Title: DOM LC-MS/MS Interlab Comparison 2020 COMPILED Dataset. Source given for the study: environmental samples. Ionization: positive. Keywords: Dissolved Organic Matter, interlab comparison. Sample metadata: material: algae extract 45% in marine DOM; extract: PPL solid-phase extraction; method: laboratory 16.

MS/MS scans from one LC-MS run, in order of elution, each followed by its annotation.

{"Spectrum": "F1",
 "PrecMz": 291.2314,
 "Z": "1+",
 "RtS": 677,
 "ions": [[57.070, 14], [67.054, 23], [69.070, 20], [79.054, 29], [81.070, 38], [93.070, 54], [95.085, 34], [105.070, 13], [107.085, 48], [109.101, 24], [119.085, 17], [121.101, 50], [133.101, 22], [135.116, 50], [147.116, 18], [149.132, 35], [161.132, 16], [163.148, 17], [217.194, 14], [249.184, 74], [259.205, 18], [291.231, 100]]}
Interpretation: Ion formula C19H31O2+; adduct and structure open.
Annotated peaks: 57.070 = C4H9+; 67.054 = C5H7+; 69.070 = C5H9+; 79.054 = C6H7+; 81.070 = C6H9+; 93.070 = C7H9+; 95.085 = C7H11+; 105.070 = C8H9+; 107.085 = C8H11+; 109.101 = C8H13+; 119.085 = C9H11+; 121.101 = C9H13+; 133.101 = C10H13+; 135.116 = C10H15+; 147.116 = C11H15+; 149.132 = C11H17+; 161.132 = C12H17+; 163.148 = C12H19+; 217.194 = C16H25+ (C3H6O2 lost); 249.184 = C16H25O2+ (C3H6 lost); 259.205 = C18H27O+ (CH4O lost); 291.231 = precursor

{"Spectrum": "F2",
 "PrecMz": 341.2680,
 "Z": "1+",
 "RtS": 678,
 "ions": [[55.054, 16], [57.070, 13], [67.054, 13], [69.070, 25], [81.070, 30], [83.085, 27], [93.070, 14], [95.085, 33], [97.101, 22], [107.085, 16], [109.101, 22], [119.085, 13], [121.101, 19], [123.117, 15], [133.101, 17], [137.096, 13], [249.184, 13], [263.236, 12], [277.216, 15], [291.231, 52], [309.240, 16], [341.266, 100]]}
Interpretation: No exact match. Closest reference: FA 18:1;O methyl ester ([M+H-H2O]+ 295.2632), shifted by +46.0055 (+CH2O2). That gives C20H37O4+. The scaffold is a hypothesis.
Annotated peaks: 55.054 = C4H7+; 57.070 = C4H9+; 67.054 = C5H7+; 69.070 = C5H9+; 81.070 = C6H9+; 83.085 = C6H11+; 93.070 = C7H9+; 95.085 = C7H11+; 97.101 = C7H13+; 107.085 = C8H11+; 109.101 = C8H13+; 119.085 = C9H11+; 121.101 = C9H13+; 123.117 = C9H15+; 133.101 = C10H13+; 137.096 = C9H13O+; 263.236 = C18H31O+ (C2H6O3 lost); 291.231 = C19H31O2+ (CH6O2 lost); 341.266 = precursor

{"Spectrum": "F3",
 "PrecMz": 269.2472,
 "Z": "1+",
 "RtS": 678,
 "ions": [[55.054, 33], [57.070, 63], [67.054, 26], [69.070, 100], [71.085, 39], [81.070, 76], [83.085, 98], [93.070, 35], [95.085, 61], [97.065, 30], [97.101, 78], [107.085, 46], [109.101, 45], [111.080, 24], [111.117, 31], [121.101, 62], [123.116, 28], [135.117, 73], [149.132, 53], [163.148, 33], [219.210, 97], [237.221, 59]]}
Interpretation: Ion formula C17H33O2+; adduct and structure open. Class: Fatty Acyls.
Annotated peaks: 55.054 = C4H7+; 57.070 = C4H9+; 67.054 = C5H7+; 69.070 = C5H9+; 71.085 = C5H11+; 81.070 = C6H9+; 83.085 = C6H11+; 93.070 = C7H9+; 95.085 = C7H11+; 97.065 = C6H9O+; 97.101 = C7H13+; 107.085 = C8H11+; 109.101 = C8H13+; 111.080 = C7H11O+; 111.117 = C8H15+; 121.101 = C9H13+; 123.116 = C9H15+; 135.117 = C10H15+; 219.210 = C16H27+ (CH6O2 lost); 237.221 = C16H29O+ (CH4O lost)
Ranked candidates for C17H34O3 [M+H-H2O]+: methyl 7-hydroxyhexadecanoate, CCCCCCCCCC(O)CCCCCC(=O)OC: 0.07; methyl 10-hydroxyhexadecanoate, CCCCCCC(O)CCCCCCCCC(=O)OC: 0.07; methyl 8-hydroxyhexadecanoate, CCCCCCCCC(O)CCCCCCC(=O)OC: 0.06; methyl 6-hydroxyhexadecanoate, CCCCCCCCCCC(O)CCCCC(=O)OC: 0.05; methyl 9-hydroxyhexadecanoate, CCCCCCCC(O)CCCCCCCC(=O)OC: 0.03; none of these: 0.72

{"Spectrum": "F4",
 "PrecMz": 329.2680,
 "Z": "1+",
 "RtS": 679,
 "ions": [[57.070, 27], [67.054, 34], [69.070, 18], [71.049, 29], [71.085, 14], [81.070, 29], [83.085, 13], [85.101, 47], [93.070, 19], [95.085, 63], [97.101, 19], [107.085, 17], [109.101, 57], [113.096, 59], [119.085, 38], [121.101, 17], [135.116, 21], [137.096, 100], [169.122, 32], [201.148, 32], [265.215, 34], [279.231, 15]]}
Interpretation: C19H37O4+; most likely C19H36O4 as [M+H]+. No structure assigned.
Annotated peaks: 57.070 = C4H9+; 67.054 = C5H7+; 69.070 = C5H9+; 71.049 = C4H7O+; 71.085 = C5H11+; 81.070 = C6H9+; 83.085 = C6H11+; 85.101 = C6H13+; 93.070 = C7H9+; 95.085 = C7H11+; 97.101 = C7H13+; 107.085 = C8H11+; 109.101 = C8H13+; 113.096 = C7H13O+; 119.085 = C9H11+; 121.101 = C9H13+; 135.116 = C10H15+; 137.096 = C9H13O+; 169.122 = C10H17O2+; 201.148 = C11H21O3+; 265.215 = C17H29O2+ (C2H8O2 lost); 279.231 = C18H31O2+ (CH6O2 lost)

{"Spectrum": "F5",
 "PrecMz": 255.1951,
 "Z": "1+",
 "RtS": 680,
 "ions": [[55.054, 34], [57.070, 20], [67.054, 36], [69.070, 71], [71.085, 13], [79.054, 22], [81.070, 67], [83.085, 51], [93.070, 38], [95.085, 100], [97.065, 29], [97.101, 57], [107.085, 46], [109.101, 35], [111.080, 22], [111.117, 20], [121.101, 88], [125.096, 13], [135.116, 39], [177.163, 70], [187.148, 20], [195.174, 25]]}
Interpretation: Ion formula C15H27O3+; adduct and structure open.
Annotated peaks: 55.054 = C4H7+; 57.070 = C4H9+; 67.054 = C5H7+; 69.070 = C5H9+; 71.085 = C5H11+; 79.054 = C6H7+; 81.070 = C6H9+; 83.085 = C6H11+; 93.070 = C7H9+; 95.085 = C7H11+; 97.065 = C6H9O+; 97.101 = C7H13+; 107.085 = C8H11+; 109.101 = C8H13+; 111.080 = C7H11O+; 111.117 = C8H15+; 121.101 = C9H13+; 125.096 = C8H13O+; 135.116 = C10H15+; 177.163 = C13H21+ (C2H6O3 lost); 187.148 = C14H19+ (CH8O3 lost); 195.174 = C13H23O+ (C2H4O2 lost)

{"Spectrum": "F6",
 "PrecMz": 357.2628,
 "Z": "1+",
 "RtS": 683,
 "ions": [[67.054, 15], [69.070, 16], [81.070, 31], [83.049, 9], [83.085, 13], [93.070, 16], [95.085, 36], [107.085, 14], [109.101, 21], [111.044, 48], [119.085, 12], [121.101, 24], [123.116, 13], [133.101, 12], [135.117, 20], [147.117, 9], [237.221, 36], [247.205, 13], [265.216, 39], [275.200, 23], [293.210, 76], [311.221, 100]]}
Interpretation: C20H37O5+; most likely C20H36O5 as [M+H]+. No structure assigned.
Annotated peaks: 67.054 = C5H7+; 69.070 = C5H9+; 81.070 = C6H9+; 83.049 = C5H7O+; 83.085 = C6H11+; 93.070 = C7H9+; 95.085 = C7H11+; 107.085 = C8H11+; 109.101 = C8H13+; 111.044 = C6H7O2+; 119.085 = C9H11+; 121.101 = C9H13+; 123.116 = C9H15+; 133.101 = C10H13+; 135.117 = C10H15+; 147.117 = C11H15+; 237.221 = C16H29O+; 247.205 = C17H27O+; 265.216 = C17H29O2+ (C3H8O3 lost); 275.200 = C18H27O2+ (C2H10O3 lost); 293.210 = C18H29O3+ (C2H8O2 lost); 311.221 = C18H31O4+ (C2H6O lost)

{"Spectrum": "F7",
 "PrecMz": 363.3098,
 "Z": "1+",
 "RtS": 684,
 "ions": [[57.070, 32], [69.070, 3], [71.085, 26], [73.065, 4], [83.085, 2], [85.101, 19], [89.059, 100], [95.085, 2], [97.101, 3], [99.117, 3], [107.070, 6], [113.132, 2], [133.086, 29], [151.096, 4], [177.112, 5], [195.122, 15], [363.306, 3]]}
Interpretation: Level 2: 3,6,9,12-Tetraoxatetracosan-1-ol | C20H42O5 | [M+H]+ | CCCCCCCCCCCCOCCOCCOCCOCCO Chain, branch and double-bond positions are not determined.
Annotated peaks: 57.070 = C4H9+; 69.070 = C5H9+; 71.085 = C5H11+; 73.065 = C4H9O+; 83.085 = C6H11+; 85.101 = C6H13+; 97.101 = C7H13+; 99.117 = C7H15+; 107.070 = C4H11O3+; 113.132 = C8H17+; 151.096 = C6H15O4+; 195.122 = C8H19O5+; 363.306 = precursor

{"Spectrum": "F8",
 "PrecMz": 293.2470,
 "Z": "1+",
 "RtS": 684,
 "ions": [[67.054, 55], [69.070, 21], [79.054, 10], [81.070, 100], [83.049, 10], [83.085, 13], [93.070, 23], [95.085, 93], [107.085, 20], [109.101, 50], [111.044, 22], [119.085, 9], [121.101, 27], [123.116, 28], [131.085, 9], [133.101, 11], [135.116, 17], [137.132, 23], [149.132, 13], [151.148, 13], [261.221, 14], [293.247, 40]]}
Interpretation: Ion formula C19H33O2+; adduct and structure open.
Annotated peaks: 67.054 = C5H7+; 69.070 = C5H9+; 79.054 = C6H7+; 81.070 = C6H9+; 83.049 = C5H7O+; 83.085 = C6H11+; 93.070 = C7H9+; 95.085 = C7H11+; 107.085 = C8H11+; 109.101 = C8H13+; 111.044 = C6H7O2+; 119.085 = C9H11+; 121.101 = C9H13+; 123.116 = C9H15+; 131.085 = C10H11+; 133.101 = C10H13+; 135.116 = C10H15+; 137.132 = C10H17+; 149.132 = C11H17+; 151.148 = C11H19+; 261.221 = C18H29O+ (CH4O lost); 293.247 = precursor
